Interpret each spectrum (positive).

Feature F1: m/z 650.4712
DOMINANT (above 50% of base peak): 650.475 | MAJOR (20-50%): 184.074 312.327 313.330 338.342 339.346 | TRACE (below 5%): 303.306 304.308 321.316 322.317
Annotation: phosphatidylcholine; PC 26:0; C34H68NO8P; [M+H]+. Sum composition; the individual chains are not resolved. RT 4.4 min.

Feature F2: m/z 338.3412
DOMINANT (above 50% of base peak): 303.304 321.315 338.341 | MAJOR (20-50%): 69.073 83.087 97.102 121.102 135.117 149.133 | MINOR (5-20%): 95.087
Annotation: Composition C22H44NO+; not identified further. Confidence 1.00. May be an in-source fragment of F1. RT 4.4 min.

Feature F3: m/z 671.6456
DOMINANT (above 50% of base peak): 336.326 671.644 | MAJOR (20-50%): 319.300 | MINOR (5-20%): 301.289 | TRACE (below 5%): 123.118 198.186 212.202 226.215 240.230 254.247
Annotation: Composition C44H83N2O2+; not identified further. Confidence 0.98. RT 3.8 min.

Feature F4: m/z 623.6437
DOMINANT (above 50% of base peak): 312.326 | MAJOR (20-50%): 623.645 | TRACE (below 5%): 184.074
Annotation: Composition C40H83N2O2+; not identified further. Confidence 0.95. RT 4.4 min.

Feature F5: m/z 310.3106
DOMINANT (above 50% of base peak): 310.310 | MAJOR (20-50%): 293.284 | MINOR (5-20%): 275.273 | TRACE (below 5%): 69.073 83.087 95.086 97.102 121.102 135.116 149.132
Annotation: Composition C20H40NO+; not identified further. Confidence 0.99. RT 3.5 min.

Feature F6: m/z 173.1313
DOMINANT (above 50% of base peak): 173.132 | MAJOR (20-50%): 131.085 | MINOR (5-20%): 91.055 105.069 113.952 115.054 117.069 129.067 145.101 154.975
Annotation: Composition C13H17+; not identified further. Confidence 0.91. RT 3.0 min.

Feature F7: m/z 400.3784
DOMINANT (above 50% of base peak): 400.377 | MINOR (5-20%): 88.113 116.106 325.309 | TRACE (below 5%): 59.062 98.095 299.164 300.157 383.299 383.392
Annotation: C24H50NO3+; most likely C24H49NO3 as [M+H]+. No structure assigned. Confidence 0.91. RT 4.2 min.
Possible structures for C24H49NO3 [M+H]+ (probability): N,N-bis(3-hydroxypropyl)octadecanamide, CCCCCCCCCCCCCCCCCC(=O)N(CCCO)CCCO (10%) | N,N-bis(2-hydroxypropyl)octadecanamide, CCCCCCCCCCCCCCCCCC(=O)N(CC(C)O)CC(C)O (4%) | none of these (86%)

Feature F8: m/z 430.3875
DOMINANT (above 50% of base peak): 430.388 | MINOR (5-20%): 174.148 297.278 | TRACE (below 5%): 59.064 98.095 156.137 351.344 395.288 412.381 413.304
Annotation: C25H52NO4+; most likely C25H51NO4 as [M+H]+. No structure assigned. Confidence 0.97. RT 4.1 min.
Possible structures for C25H51NO4 [M+H]+ (probability): CCCCCCCCCCCCCCCC(=O)OC(C)CN(CC(C)O)CC(C)O (in silico) (17%) | none of these (83%)

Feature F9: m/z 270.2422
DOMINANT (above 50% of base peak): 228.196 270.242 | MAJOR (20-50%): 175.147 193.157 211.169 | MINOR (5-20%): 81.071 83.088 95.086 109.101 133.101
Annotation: Composition C16H32NO2+; not identified further. Confidence 0.98. RT 3.0 min.

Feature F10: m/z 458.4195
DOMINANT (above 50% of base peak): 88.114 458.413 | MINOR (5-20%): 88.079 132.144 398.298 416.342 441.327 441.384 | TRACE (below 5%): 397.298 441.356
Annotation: Unknown. RT 4.2 min.

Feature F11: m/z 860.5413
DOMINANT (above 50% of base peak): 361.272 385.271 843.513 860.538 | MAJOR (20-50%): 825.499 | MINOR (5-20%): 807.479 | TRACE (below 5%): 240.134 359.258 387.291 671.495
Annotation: Ion formula probably C48H79NO10P+. RT 4.7 min.

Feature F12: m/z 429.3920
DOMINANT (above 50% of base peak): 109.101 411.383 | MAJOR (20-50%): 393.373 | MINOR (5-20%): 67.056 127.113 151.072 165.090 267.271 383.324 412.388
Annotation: C26H53O4+; most likely C26H52O4 as [M+H]+. No structure assigned. Confidence 0.97. RT 4.6 min.

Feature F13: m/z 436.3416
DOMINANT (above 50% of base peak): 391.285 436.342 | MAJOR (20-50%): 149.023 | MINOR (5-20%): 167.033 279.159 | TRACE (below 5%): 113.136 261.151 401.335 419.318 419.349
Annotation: C26H46NO4+; most likely C26H42O4 as [M+NH4]+. No structure assigned. Confidence 0.94. RT 3.3 min.

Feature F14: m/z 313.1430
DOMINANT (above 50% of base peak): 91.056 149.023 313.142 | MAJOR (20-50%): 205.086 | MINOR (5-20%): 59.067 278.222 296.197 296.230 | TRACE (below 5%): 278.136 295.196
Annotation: No annotation. RT 3.4 min.

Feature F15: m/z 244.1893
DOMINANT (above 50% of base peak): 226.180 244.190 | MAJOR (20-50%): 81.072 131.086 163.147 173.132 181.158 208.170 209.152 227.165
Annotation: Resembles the [M+H]+ spectrum of Brassylic acid (O=C(O)CCCCCCCCCCCC(=O)O, m/z 245.1747); the precursor differs by +HN -O. (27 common, 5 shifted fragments) Likely C13H25NO3, observed as [M+H]+. The formula is firmer than the structure. RT 3.0 min.

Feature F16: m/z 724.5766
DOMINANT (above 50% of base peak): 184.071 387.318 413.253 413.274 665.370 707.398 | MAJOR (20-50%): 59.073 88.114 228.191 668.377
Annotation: No confident match or formula. RT 4.4 min.

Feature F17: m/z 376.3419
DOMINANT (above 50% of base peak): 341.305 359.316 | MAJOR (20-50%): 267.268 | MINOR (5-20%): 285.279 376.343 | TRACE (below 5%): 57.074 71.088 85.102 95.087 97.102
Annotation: C21H46NO4+; most likely C21H42O4 as [M+NH4]+. No structure assigned. Confidence 1.00. RT 3.6 min.

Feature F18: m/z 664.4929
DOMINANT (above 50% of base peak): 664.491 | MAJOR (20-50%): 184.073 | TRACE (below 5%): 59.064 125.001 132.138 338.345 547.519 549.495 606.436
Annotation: [M+H]+ of PC 27:0, C35H70NO8P (rule-based lipid annotation). RT 4.8 min.

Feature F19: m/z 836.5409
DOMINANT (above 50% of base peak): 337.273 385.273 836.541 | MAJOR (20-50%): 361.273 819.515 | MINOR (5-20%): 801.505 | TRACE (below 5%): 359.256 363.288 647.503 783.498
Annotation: C46H79NO10P+; most likely C46H75O10P as [M+NH4]+. No structure assigned. Confidence 0.99. RT 4.7 min.

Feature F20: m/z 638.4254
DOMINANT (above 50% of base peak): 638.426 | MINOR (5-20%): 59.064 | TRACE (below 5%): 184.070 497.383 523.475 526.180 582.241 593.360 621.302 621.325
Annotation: No annotation. RT 3.1 min.

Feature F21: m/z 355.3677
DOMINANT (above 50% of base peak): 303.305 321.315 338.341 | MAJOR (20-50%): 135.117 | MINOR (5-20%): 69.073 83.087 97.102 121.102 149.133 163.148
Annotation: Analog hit: FA 22:1 amide | [M+H]+ | delta +17.0265 | +H3N. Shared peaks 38, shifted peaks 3. Ion formula C22H47N2O+. Reads as ammonia added, most simply the ammonium adduct of the same compound. The formula is firmer than the structure. RT 4.4 min.

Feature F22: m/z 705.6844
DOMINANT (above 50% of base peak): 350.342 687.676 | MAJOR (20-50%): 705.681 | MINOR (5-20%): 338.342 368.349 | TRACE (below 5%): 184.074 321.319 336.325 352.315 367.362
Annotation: Formula only (level 4): C45H88N2O3, [M+H]+. RT 4.4 min.

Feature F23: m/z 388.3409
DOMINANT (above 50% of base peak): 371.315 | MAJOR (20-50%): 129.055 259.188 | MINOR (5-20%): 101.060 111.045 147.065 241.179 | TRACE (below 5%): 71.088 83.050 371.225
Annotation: Composition C22H46NO4+; not identified further. Likely class: Fatty Acyls. Confidence 1.00. RT 4.1 min.

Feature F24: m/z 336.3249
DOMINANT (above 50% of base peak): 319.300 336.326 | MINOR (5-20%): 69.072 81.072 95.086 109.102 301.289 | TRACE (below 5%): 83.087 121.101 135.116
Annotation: Composition C22H42NO+; not identified further. Confidence 1.00. RT 3.7 min.

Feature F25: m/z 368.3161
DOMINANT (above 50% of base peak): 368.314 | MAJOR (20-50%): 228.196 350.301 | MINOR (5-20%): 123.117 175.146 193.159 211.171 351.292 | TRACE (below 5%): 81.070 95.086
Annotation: Composition C22H42NO3+; not identified further. Confidence 0.98. RT 3.0 min.

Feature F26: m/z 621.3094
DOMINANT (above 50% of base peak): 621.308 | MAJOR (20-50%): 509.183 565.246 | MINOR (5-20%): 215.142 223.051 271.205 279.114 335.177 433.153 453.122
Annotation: C33H51O7P2+; most likely C33H50O7P2 as [M+H]+. No structure assigned. Confidence 0.96. RT 4.6 min.
Possible structures for C33H50O7P2 [M+H]+ (probability): CC(C)(C)c1ccc(OP2OCC3(CO2)COP(=O)(Oc2ccc(C(C)(C)C)cc2C(C)(C)C)OC3)c(C(C)(C)C)c1 (30%) | CC(C)(C)c1ccc(OP2(=O)OCC3(CO2)COP(=O)(c2ccc(C(C)(C)C)cc2C(C)(C)C)OC3)c(C(C)(C)C)c1 (in silico) (4%) | none of these (66%)

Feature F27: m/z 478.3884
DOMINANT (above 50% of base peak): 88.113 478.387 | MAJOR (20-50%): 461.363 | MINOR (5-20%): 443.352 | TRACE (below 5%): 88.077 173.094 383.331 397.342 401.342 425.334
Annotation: Ion formula probably C29H52NO4+. Confidence 0.73. RT 4.2 min.

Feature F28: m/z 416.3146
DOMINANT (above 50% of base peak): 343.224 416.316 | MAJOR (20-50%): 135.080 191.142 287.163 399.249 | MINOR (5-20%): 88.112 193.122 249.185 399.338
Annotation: Composition C26H42NO3+; not identified further. Likely class: Benzene and substituted derivatives. Confidence 0.93. RT 4.3 min.

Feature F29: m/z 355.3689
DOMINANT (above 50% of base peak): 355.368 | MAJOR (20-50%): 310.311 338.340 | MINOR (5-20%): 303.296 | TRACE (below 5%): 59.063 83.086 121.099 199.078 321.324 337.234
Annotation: Composition C22H47N2O+; not identified further. Confidence 0.99. RT 3.5 min.

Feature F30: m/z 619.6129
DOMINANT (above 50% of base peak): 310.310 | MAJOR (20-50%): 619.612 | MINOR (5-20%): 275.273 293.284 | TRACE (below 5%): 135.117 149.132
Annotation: Composition C40H79N2O2+; not identified further. Confidence 0.95. RT 3.5 min.

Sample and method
Study design: Glioblastoma stem-like cells (GSC 8-11) were transduced with lentiviral shRNA against ACADM (two hairpins) or a scrambled control to see how lipid levels change when ACADM is knocked down. Each sample was split into four replicates for lipidomics.
Run type: pooled QC
Project: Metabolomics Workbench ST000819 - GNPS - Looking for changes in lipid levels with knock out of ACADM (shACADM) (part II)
Keywords: Metabolomics Workbench, ST000819, MS analysis
Accession: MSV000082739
